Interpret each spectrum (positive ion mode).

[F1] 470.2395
m/z 93.070 intensidad 43 [C7H9+]
m/z 95.086 intensidad 42 [C7H11+]
m/z 99.044 intensidad 52 [C5H7O2+]
m/z 107.086 intensidad 49 [C8H11+]
m/z 109.065 intensidad 48 [C7H9O+]
m/z 119.086 intensidad 41 [C9H11+]
m/z 121.101 intensidad 44 [C9H13+]
m/z 123.081 intensidad 44 [C8H11O+]
m/z 133.101 intensidad 45 [C10H13+]
m/z 135.080 intensidad 42 [C9H11O+]
m/z 191.107 intensidad 41 [C12H15O2+]
m/z 315.160 intensidad 41
m/z 357.170 intensidad 58 [C21H25O5+ (C2H11NO4 lost)]
m/z 371.186 intensidad 47 [C22H27O5+ (CH9NO4 lost)]
m/z 375.182 intensidad 60
m/z 389.198 intensidad 53 [C22H29O6+ (CH7NO3 lost)]
m/z 403.176 intensidad 63 [C22H27O7+ (CH9NO2 lost)]
m/z 407.213 intensidad 44
m/z 417.184 intensidad 60
m/z 417.230 intensidad 48
m/z 421.191 intensidad 51
m/z 435.203 intensidad 100 [C23H31O8+ (H2O + NH3 lost)]
Annotation: Likely formula C23H32O9 ([M+NH4]+, ion C23H36NO9+). (p = 0.95). Observed at 451 s.

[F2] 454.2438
m/z 81.070 intensidad 34 [C6H9+]
m/z 89.060 intensidad 40 [C4H9O2+]
m/z 95.086 intensidad 36 [C7H11+]
m/z 99.044 intensidad 91 [C5H7O2+]
m/z 107.086 intensidad 39 [C8H11+]
m/z 117.055 intensidad 61 [C5H9O3+]
m/z 133.101 intensidad 33 [C10H13+]
m/z 327.159 intensidad 36 [C20H23O4+ (C3H13NO4 lost)]
m/z 341.175 intensidad 46 [C21H25O4+ (C2H11NO4 lost)]
m/z 355.191 intensidad 42 [C22H27O4+ (CH9NO4 lost)]
m/z 359.149 intensidad 36 [C20H23O6+ (C3H13NO2 lost)]
m/z 359.186 intensidad 41 [C21H27O5+ (C2H9NO3 lost)]
m/z 373.164 intensidad 37 [C21H25O6+ (C2H11NO2 lost)]
m/z 373.202 intensidad 61 [C22H29O5+ (CH7NO3 lost)]
m/z 387.183 intensidad 39
m/z 391.171 intensidad 42
m/z 401.196 intensidad 71 [C23H29O6+ (2 H2O + NH3 lost)]
m/z 405.199 intensidad 33
m/z 419.166 intensidad 47
m/z 419.207 intensidad 100 [C23H31O7+ (H2O + NH3 lost)]
m/z 437.179 intensidad 41
m/z 437.231 intensidad 33
Annotation: Ion formula C23H36NO8+; adduct and structure open. (p = 0.99). Observed at 452 s.

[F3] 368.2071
m/z 101.060 intensidad 37 [C5H9O2+]
m/z 107.086 intensidad 13 [C8H11+]
m/z 173.133 intensidad 15 [C13H17+ (C6H13NO6 lost)]
m/z 231.138 intensidad 17 [C15H19O2+ (C4H11NO4 lost)]
m/z 245.154 intensidad 29 [C16H21O2+ (C3H9NO4 lost)]
m/z 255.138 intensidad 15 [C17H19O2+ (C2H11NO4 lost)]
m/z 259.170 intensidad 25 [C17H23O2+ (C2H7NO4 lost)]
m/z 269.154 intensidad 21 [C18H21O2+ (CH9NO4 lost)]
m/z 273.149 intensidad 27 [C17H21O3+ (C2H9NO3 lost)]
m/z 287.165 intensidad 47 [C18H23O3+ (CH7NO3 lost)]
m/z 291.159 intensidad 19 [C17H23O4+ (C2H7NO2 lost)]
m/z 301.144 intensidad 17 [C18H21O4+ (CH9NO2 lost)]
m/z 305.175 intensidad 51 [C18H25O4+ (CH5NO2 lost)]
m/z 315.159 intensidad 44 [C19H23O4+ (2 H2O + NH3 lost)]
m/z 315.196 intensidad 23
m/z 319.154 intensidad 26 [C18H23O5+ (CH7NO lost)]
m/z 333.133 intensidad 17
m/z 333.170 intensidad 100 [C19H25O5+ (H2O + NH3 lost)]
m/z 333.207 intensidad 33
m/z 351.143 intensidad 27
m/z 351.181 intensidad 74 [C19H27O6+ (NH3 lost)]
m/z 368.208 intensidad 15 [precursor]
Annotation: Likely formula C19H26O6 ([M+NH4]+, ion C19H30NO6+). (p = 0.98). Observed at 451 s.

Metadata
Source given for the study: environmental samples
MS platform: Q Exactive
Study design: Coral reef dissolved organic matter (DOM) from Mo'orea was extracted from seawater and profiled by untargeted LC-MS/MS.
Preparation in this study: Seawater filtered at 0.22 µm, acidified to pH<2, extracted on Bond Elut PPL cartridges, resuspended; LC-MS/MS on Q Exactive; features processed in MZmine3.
Material: seawater DOM (PPL extract)
Method: Q Exactive LC-MS/MS, PPL extract
Setting: coral reef, Mo'orea
Data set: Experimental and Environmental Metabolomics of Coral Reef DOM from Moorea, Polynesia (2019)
